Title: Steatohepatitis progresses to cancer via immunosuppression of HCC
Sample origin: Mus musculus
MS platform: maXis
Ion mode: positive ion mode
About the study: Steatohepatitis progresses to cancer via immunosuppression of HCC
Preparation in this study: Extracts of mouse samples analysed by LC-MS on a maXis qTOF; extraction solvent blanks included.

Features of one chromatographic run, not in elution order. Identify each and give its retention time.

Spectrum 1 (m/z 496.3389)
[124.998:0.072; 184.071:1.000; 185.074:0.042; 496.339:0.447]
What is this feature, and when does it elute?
Ion formula C24H51NO7P+; adduct and structure open. (p = 0.99). RT 7.3 min.

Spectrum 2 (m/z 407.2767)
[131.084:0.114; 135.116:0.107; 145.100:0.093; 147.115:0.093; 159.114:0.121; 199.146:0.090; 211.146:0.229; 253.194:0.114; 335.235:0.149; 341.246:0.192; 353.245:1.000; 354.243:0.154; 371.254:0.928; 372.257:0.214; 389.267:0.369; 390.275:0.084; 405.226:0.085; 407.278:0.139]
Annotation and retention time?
Ion formula C24H39O5+; adduct and structure open. (p = 1.00). RT 3.7 min.

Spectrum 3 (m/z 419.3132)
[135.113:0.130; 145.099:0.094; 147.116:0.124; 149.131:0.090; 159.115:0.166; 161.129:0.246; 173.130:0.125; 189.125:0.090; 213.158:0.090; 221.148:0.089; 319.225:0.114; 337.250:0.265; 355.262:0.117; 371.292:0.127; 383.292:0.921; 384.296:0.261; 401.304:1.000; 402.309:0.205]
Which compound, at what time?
Ion C26H43O4+, likely [M+H]+ of C26H42O4; structure open. Class: Steroids and steroid derivatives. (p = 0.89). RT 6.5 min.

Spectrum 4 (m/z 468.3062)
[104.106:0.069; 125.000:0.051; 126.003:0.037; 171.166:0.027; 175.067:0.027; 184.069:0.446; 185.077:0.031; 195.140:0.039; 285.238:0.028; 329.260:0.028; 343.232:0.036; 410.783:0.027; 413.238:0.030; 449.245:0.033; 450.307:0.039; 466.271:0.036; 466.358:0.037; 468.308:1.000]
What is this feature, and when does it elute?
[M+H]+ of LPC 14:0, C22H46NO7P (rule-based lipid annotation). RT 6.7 min.

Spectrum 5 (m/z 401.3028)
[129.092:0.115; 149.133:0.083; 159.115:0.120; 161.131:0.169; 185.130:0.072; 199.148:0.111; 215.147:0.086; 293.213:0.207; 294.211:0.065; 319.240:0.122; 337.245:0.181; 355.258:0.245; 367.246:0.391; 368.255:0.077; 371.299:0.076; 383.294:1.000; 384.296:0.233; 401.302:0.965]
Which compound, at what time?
Ion formula C26H41O3+; adduct and structure open. (p = 0.97). RT 6.6 min.

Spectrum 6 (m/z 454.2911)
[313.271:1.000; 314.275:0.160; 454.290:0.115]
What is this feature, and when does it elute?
Fragments are those of a lysophosphatidylethanolamine. Mass fits LPE 16:0, C21H44NO7P, as [M+H]+. RT 7.3 min.

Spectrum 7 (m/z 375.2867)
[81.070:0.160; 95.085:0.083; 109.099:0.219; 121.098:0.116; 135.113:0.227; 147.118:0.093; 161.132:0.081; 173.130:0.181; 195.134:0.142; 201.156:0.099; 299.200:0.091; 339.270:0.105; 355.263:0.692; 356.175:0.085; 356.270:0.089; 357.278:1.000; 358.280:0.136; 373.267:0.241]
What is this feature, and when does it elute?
Ion formula C24H39O3+; adduct and structure open. Class: Steroids and steroid derivatives. (p = 0.96). RT 6.4 min.

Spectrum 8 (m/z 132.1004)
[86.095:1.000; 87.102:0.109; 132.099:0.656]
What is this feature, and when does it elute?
Ion C6H14NO2+, likely [M+H]+ of C6H13NO2; structure open. (p = 0.99). RT 4.7 min.
Chance of each structure for C6H13NO2 [M+H]+: Leucine, CC(C)CC(N)C(=O)O (0.28); Isoleucine, CCC(C)C(N)C(=O)O (0.08); other (0.64)

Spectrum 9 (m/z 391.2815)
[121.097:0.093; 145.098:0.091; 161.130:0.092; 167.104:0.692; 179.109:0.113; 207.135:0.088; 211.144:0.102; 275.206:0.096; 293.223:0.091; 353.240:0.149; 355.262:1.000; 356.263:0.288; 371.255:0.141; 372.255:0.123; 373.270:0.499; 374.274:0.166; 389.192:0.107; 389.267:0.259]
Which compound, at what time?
Ion formula C24H39O4+; adduct and structure open. (p = 0.99). RT 4.4 min.

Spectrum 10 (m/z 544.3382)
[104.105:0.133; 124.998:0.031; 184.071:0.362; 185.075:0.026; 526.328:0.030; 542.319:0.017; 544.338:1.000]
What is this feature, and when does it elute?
lysophosphatidylcholine; LPC 20:4; C28H50NO7P; [M+H]+. RT 7.3 min.

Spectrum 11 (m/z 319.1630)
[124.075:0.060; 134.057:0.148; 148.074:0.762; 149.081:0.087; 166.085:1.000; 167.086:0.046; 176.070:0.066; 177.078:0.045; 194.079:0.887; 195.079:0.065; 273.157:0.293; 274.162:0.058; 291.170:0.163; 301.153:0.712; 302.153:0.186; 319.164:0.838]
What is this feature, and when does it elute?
Ion C17H23N2O4+, likely [M+H]+ of C17H22N2O4; structure open. (p = 0.96). RT 3.7 min.

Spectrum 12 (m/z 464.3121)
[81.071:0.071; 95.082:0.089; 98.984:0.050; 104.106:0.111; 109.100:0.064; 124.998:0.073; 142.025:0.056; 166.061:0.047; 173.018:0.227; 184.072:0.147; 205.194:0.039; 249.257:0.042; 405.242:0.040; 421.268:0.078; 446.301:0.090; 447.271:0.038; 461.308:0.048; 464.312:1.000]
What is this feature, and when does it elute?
Tentative composition C23H47NO6P+. (p = 0.55). RT 7.4 min.

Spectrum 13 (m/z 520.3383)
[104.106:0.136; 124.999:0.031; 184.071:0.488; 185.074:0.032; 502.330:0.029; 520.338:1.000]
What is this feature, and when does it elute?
Lipid: LPC 18:2 (C26H50NO7P, [M+H]+). RT 7.2 min.

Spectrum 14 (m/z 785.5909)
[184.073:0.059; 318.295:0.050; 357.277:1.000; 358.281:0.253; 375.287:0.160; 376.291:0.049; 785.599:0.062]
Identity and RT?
Ion formula C48H81O8+; adduct and structure open. (p = 1.00). RT 6.6 min.
Chance of each structure for C24H40O4 [2M+H]+: ChenoDeoxyCholic acid, CC(CCC(=O)O)C1CCC2C3C(O)CC4CC(O)CCC4(C)C3CCC12C (0.30); Hyodeoxycholic acid, CC(CCC(=O)O)C1CCC2C3CC(O)C4CC(O)CCC4(C)C3CCC12C (0.06); other (0.64)

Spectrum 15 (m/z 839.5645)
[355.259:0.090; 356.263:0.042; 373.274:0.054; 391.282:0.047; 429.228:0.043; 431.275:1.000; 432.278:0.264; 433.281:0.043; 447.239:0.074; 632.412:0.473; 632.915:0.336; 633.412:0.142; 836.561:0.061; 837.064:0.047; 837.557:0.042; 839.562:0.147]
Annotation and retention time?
Ion formula C48H80NaO10+; adduct and structure open. Class: Steroids and steroid derivatives. (p = 1.00). RT 5.3 min.

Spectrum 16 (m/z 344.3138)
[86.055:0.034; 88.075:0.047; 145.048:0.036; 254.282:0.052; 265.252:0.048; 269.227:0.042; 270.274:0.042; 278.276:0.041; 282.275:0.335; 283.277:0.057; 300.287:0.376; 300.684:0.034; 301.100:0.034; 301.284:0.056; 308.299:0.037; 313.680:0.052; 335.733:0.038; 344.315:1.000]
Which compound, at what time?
Ion formula C20H42NO3+; adduct and structure open. (p = 0.97). RT 7.4 min.

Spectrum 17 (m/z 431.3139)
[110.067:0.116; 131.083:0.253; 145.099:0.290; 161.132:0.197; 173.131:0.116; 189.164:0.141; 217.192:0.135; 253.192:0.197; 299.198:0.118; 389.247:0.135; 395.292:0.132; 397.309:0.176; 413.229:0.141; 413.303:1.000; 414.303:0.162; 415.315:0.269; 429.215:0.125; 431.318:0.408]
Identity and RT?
Ion formula C27H43O4+; adduct and structure open. (p = 0.93). RT 5.7 min.
